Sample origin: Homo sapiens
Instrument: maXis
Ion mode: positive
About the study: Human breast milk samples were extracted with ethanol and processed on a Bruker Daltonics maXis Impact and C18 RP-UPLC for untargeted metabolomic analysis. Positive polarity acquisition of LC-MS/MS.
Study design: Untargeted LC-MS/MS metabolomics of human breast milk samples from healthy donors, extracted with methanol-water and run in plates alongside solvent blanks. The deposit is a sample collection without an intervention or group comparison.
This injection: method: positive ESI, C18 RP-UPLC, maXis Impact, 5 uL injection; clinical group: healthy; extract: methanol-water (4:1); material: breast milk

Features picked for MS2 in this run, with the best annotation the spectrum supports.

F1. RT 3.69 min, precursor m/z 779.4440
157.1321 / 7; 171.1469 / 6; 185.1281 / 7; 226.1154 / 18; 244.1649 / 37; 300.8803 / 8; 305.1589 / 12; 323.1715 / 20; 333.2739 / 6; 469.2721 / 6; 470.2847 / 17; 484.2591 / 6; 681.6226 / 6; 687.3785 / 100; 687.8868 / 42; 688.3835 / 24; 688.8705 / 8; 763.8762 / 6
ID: Unassigned.

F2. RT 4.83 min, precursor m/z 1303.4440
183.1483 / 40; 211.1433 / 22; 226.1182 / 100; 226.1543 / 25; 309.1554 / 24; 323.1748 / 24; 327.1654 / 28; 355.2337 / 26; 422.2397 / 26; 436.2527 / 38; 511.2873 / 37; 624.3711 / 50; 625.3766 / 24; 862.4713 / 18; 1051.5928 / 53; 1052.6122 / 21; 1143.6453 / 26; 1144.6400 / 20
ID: No annotation.
